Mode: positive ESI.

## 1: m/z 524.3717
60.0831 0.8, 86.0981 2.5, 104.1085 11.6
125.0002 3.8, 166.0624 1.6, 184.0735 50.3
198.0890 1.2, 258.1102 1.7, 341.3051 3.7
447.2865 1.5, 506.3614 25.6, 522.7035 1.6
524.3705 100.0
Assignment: lysophosphatidylcholine; LPC 18:0; C26H54NO7P; [M+H]+. It comes off at 140 s.
Peaks:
125.0002 C2H6O4P+
184.0735 C5H15NO4P+
341.3051 C21H41O3+
506.3614 C26H53NO6P+
524.3705 C26H55NO7P+ (precursor)

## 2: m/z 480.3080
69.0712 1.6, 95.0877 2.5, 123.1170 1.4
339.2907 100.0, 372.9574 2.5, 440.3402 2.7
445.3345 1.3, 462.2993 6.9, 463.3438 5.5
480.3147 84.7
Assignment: Lipid: LPE 18:1 (C23H46NO7P, [M+H]+). It comes off at 99 s.
Peaks:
339.2907 C21H39O3+
462.2993 C23H45NO6P+

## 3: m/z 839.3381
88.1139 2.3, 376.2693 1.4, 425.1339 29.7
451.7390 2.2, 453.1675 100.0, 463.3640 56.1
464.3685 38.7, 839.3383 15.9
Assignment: No confident match or formula. It comes off at 36 s.

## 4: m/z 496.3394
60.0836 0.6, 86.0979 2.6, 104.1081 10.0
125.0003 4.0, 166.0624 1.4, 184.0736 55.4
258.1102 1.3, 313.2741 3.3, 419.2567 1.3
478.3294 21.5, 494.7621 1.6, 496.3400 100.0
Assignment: Level 3: LPC 16:0 | C24H50NO7P | [M+H]+. It comes off at 91 s.
Peaks:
104.1081 C5H14NO+
125.0003 C2H6O4P+
184.0736 C5H15NO4P+
313.2741 C19H37O3+
478.3294 C24H49NO6P+
496.3400 C24H51NO7P+ (precursor)

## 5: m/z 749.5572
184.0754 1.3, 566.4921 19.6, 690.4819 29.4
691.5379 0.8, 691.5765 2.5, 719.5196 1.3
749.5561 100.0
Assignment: Ion C41H79N2NaO6P+, likely [M+Na]+ of C41H79N2O6P; structure open. Class: Sphingolipids. Confidence 0.99. It comes off at 329 s.
Peaks:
184.0754 C12H10NO+
690.4819 C38H70NNaO6P+
749.5561 C41H79N2NaO6P+ (precursor)

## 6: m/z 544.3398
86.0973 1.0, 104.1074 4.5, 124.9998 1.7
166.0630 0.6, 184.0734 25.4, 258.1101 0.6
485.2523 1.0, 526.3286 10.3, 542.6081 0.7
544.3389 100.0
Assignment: Level 3: LPC 20:4 | C28H50NO7P | [M+H]+. It comes off at 76 s.
Peaks:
104.1074 C5H14NO+
124.9998 C2H6O4P+
184.0734 C5H15NO4P+
526.3286 C28H49NO6P+
544.3389 C28H51NO7P+ (precursor)

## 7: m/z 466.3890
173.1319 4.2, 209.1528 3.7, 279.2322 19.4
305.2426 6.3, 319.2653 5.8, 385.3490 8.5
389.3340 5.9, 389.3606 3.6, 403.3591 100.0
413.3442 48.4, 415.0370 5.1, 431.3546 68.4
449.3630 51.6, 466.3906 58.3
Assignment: Ion formula C28H52NO4+; adduct and structure open. Confidence 1.00. It comes off at 115 s.
Peaks:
173.1319 C13H17+
279.2322 C18H31O2+
319.2653 C21H35O2+
385.3490 C27H45O+
403.3591 C27H47O2+
413.3442 C28H45O2+
431.3546 C28H47O3+
449.3630 C28H49O4+
466.3906 C28H52NO4+ (precursor)

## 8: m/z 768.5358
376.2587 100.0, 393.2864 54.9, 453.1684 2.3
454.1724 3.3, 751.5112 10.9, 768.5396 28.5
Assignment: No annotation. It comes off at 41 s.

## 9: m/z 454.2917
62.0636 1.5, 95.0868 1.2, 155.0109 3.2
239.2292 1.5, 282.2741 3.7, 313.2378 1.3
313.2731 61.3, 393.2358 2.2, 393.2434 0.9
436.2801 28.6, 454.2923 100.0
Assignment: Fragments are those of a lysophosphatidylethanolamine. Mass fits LPE 16:0, C21H44NO7P, as [M+H]+. It comes off at 96 s.
Peaks:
155.0109 C3H8O5P+
313.2731 C19H37O3+
436.2801 C21H43NO6P+
454.2923 C21H45NO7P+ (precursor)

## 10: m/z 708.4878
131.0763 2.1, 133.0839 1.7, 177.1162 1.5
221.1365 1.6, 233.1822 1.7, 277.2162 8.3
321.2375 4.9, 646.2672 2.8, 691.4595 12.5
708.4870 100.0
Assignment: No annotation. It comes off at 57 s.

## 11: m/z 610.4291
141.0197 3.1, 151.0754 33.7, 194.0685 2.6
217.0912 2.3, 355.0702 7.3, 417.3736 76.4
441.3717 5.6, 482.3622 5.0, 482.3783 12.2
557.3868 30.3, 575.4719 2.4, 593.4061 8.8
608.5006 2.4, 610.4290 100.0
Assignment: Ion C34H60NO8+, likely [M+NH4]+ of C34H56O8; structure open. Class: Prenol lipids. Confidence 0.98. It comes off at 172 s.
Structure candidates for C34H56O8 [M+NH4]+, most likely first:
Cc1c(OC2OC(C(=O)O)C(O)C(O)C2O)cc2c(c1C)OC(C)(CCCC(C)CCCC(C)CCCC(C)C)CC2 (in silico) 19%
not listed 81%
Peaks:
151.0754 C9H11O2+
417.3736 C28H49O2+
441.3717 C30H49O2+
482.3622 C31H48NO3+
482.3783 C32H50O3+•
557.3868 C34H53O6+
593.4061 C34H57O8+
610.4290 C34H60NO8+ (precursor)

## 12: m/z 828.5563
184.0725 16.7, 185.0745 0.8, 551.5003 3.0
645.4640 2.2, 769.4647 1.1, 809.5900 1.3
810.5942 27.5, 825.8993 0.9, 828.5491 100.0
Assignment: PC 40:9, C48H78NO8P, [M+H]+; phosphatidylcholine by its class-specific fragments. It comes off at 325 s.
Peaks:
184.0725 C5H15NO4P+
551.5003 C35H67O4+
828.5491 C48H79NO8P+ (precursor)

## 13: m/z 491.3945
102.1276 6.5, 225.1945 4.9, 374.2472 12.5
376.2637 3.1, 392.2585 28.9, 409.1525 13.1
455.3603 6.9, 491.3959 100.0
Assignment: Unassigned. It comes off at 40 s.

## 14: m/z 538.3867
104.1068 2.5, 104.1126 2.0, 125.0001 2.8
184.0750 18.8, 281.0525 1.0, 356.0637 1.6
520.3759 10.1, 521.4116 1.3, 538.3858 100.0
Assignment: Lipid: LPC 19:0 (C27H56NO7P, [M+H]+). It comes off at 171 s.
Peaks:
104.1068 C5H14NO+
125.0001 C2H6O4P+
184.0750 C12H10NO+
520.3759 C27H55NO6P+
538.3858 C27H57NO7P+ (precursor)

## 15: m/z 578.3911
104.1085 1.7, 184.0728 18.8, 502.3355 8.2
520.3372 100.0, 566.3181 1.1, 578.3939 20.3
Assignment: No annotation. It comes off at 72 s.

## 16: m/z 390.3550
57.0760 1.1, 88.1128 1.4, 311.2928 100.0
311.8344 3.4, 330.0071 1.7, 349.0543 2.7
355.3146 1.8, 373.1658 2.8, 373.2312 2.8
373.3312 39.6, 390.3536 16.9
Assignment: Ion C22H48NO4+, likely [M+NH4]+ of C22H44O4; structure open. Class: Fatty Acyls. Confidence 0.99. It comes off at 246 s.
Structure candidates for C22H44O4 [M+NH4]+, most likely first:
2-(2-hydroxyethoxy)ethyl octadecanoate, CCCCCCCCCCCCCCCCCC(=O)OCCOCCO 49%
2-(2-hydroxyethoxy)ethyl 16-methylheptadecanoate, CC(C)CCCCCCCCCCCCCCC(=O)OCCOCCO 4%
not listed 47%
Peaks:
311.2928 C20H39O2+
373.3312 C22H45O4+
390.3536 C22H48NO4+ (precursor)

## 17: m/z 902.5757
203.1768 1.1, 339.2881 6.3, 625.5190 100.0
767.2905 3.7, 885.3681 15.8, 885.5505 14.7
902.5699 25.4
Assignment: PI 38:5, C47H81O13P, [M+NH4]+; phosphatidylinositol by its class-specific fragments. It comes off at 315 s.
Peaks:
339.2881 C21H39O3+
885.5505 C47H82O13P+
902.5699 C47H85NO13P+ (precursor)

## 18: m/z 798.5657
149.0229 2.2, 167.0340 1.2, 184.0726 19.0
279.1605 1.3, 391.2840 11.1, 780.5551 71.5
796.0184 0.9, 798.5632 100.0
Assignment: Ion C44H81NO9P+, likely [M+H]+ of C44H80NO9P; structure open. Class: Glycerophospholipids. Confidence 0.91. It comes off at 284 s.
Peaks:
184.0726 C5H15NO4P+
391.2840 C24H39O4+
780.5551 C44H79NO8P+
798.5632 C44H81NO9P+ (precursor)

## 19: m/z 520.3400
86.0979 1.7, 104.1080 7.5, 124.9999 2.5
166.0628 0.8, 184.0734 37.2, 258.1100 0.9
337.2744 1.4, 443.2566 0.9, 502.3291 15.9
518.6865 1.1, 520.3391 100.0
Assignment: Lipid: LPC 18:2 (C26H50NO7P, [M+H]+). It comes off at 79 s.
Peaks:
104.1080 C5H14NO+
124.9999 C2H6O4P+
184.0734 C5H15NO4P+
502.3291 C26H49NO6P+
520.3391 C26H51NO7P+ (precursor)

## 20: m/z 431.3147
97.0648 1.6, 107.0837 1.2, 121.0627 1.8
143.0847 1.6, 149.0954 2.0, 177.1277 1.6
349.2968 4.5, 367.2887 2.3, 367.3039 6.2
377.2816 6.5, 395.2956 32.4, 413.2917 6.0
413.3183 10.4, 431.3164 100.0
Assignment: Ion formula C27H43O4+; adduct and structure open. Confidence 0.95. It comes off at 44 s.
Peaks:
97.0648 C6H9O+
143.0847 C11H11+
149.0954 C10H13O+
177.1277 C12H17O+
377.2816 C27H37O+
395.2956 C27H39O2+
431.3164 C27H43O4+ (precursor)

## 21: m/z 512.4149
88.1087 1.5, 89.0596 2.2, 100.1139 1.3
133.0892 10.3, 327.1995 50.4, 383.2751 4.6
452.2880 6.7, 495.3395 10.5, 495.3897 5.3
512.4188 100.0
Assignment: Ion formula C26H58NO8+; adduct and structure open. Class: Organooxygen compounds. Confidence 0.99. It comes off at 46 s.
Peaks:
89.0596 C4H9O2+
327.1995 C14H31O8+
495.3897 C26H55O8+
512.4188 C26H58NO8+ (precursor)

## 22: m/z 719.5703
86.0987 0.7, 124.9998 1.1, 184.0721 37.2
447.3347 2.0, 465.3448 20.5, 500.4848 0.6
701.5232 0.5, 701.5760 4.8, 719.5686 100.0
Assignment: Ion C39H80N2O7P+, likely [M+H]+ of C39H79N2O7P; structure open. Confidence 0.90. It comes off at 289 s.
Peaks:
184.0721 C9H12O4+•
465.3448 C23H50N2O5P+
719.5686 C39H80N2O7P+ (precursor)

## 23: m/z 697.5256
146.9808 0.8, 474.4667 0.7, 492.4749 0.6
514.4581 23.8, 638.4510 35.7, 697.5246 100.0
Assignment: [M+Na]+ of SM 32:1;O2, C37H75N2O6P. Confidence 0.97. It comes off at 304 s.
Peaks:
514.4581 C32H61NNaO2+
638.4510 C34H66NNaO6P+
697.5246 C37H75N2NaO6P+ (precursor)

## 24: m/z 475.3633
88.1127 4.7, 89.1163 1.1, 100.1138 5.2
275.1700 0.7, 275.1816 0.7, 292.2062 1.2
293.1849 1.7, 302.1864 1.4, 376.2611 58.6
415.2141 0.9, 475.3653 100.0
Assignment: No annotation. It comes off at 30 s.

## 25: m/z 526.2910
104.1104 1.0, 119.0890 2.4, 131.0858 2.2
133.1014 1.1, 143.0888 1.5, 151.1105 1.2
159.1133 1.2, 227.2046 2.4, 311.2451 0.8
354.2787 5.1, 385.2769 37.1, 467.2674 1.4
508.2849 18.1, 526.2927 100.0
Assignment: lysophosphatidylethanolamine; LPE 22:6; C27H44NO7P; [M+H]+. It comes off at 72 s.
Peaks:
131.0858 C10H11+
508.2849 C27H43NO6P+
526.2927 C27H45NO7P+ (precursor)

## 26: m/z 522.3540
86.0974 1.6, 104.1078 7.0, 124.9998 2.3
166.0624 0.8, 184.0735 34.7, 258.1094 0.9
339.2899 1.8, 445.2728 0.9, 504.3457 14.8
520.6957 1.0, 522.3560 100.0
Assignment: LPC 18:1, C26H52NO7P, [M+H]+; lysophosphatidylcholine by its class-specific fragments. It comes off at 104 s.
Peaks:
86.0974 C5H12N+
104.1078 C5H14NO+
124.9998 C2H6O4P+
184.0735 C5H15NO4P+
339.2899 C21H39O3+
504.3457 C26H51NO6P+
522.3560 C26H53NO7P+ (precursor)

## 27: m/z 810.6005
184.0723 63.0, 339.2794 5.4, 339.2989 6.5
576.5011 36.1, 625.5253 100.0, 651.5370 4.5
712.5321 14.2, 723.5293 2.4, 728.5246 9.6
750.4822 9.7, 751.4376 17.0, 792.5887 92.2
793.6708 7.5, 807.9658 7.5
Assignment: Lipid: PC 38:4 (C46H84NO8P, [M+H]+). It comes off at 327 s.
Peaks:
184.0723 C5H15NO4P+
576.5011 C36H66NO4+
712.5321 C40H75NO7P+
728.5246 C40H75NO8P+
792.5887 C46H83NO7P+

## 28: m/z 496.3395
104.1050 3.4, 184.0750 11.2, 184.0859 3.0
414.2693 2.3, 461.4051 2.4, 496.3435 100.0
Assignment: Ion formula C24H51NO7P+; adduct and structure open. Class: Glycerophospholipids. Confidence 1.00. It comes off at 186 s.
Peaks:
184.0750 C12H10NO+
496.3435 C24H51NO7P+ (precursor)

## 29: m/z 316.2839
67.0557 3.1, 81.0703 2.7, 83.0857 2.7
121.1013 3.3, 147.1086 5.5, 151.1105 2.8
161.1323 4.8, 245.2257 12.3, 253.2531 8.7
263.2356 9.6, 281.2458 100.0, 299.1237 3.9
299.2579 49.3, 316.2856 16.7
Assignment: Ion formula C18H38NO3+; adduct and structure open. Confidence 1.00. It comes off at 61 s.
Peaks:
161.1323 C12H17+
245.2257 C18H29+
253.2531 C17H33O+
263.2356 C18H31O+
281.2458 C18H33O2+
299.2579 C18H35O3+
316.2856 C18H38NO3+ (precursor)

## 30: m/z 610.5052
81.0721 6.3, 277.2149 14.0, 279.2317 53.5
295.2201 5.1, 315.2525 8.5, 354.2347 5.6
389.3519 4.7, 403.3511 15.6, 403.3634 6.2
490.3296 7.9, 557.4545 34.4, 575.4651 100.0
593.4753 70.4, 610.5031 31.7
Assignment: Ion C36H68NO6+, likely [M+NH4]+ of C36H64O6; structure open. Confidence 0.96. It comes off at 131 s.
Peaks:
277.2149 C18H29O2+
279.2317 C18H31O2+
315.2525 C18H35O4+
557.4545 C36H61O4+
575.4651 C36H63O5+
593.4753 C36H65O6+
610.5031 C36H68NO6+ (precursor)

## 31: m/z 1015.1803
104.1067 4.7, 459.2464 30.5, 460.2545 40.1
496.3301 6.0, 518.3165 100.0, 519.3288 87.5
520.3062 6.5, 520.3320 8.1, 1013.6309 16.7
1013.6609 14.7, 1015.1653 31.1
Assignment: No confident match or formula. It comes off at 95 s.

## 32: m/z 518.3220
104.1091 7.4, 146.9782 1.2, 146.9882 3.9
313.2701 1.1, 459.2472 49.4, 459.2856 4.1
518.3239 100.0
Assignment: [M+Na]+ of LPC 16:0, C24H50NO7P. Confidence 0.93. It comes off at 133 s.
Peaks:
459.2472 C21H41NaO7P+
518.3239 C24H50NNaO7P+ (precursor)

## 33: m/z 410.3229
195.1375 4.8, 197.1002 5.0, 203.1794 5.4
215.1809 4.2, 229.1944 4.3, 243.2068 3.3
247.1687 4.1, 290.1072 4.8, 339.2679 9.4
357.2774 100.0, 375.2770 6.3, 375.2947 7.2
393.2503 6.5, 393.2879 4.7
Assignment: ChenoDeoxyCholic acid, CC(CCC(=O)O)C1CCC2C3C(O)CC4CC(O)CCC4(C)C3CCC12C or a close isomer (C24H40O4, [M+NH4]+). Class: Steroids and steroid derivatives. Confidence 0.92. It comes off at 38 s.
Structure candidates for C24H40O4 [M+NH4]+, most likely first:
Deoxycholic acid, CC(CCC(=O)O)C1CCC2C3CCC4CC(O)CCC4(C)C3CC(O)C12C 30%
ChenoDeoxyCholic acid, CC(CCC(=O)O)C1CCC2C3C(O)CC4CC(O)CCC4(C)C3CCC12C 11%
Hyodeoxycholic acid, CC(CCC(=O)O)C1CCC2C3CC(O)C4CC(O)CCC4(C)C3CCC12C 9%
11beta,12beta-Dihydroxy-5beta-cholan-24-oic Acid, CC(CCC(=O)O)C1CCC2C3CCC4CCCCC4(C)C3C(O)C(O)C12C 5%
CC(CCC(=O)O)C1CCC2C3CCC4CC(O)CCC4(C)C3C(O)CC12C 5%
not listed 40%
Peaks:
195.1375 C12H19O2+
203.1794 C15H23+
215.1809 C16H23+
339.2679 C24H35O+
357.2774 C24H37O2+

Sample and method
Run type: pooled QC
Method: QTOF positive mode
Dataset: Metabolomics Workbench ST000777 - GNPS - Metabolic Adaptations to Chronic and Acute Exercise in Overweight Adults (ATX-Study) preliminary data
Keywords: Metabolomics Workbench, ST000777, MS analysis
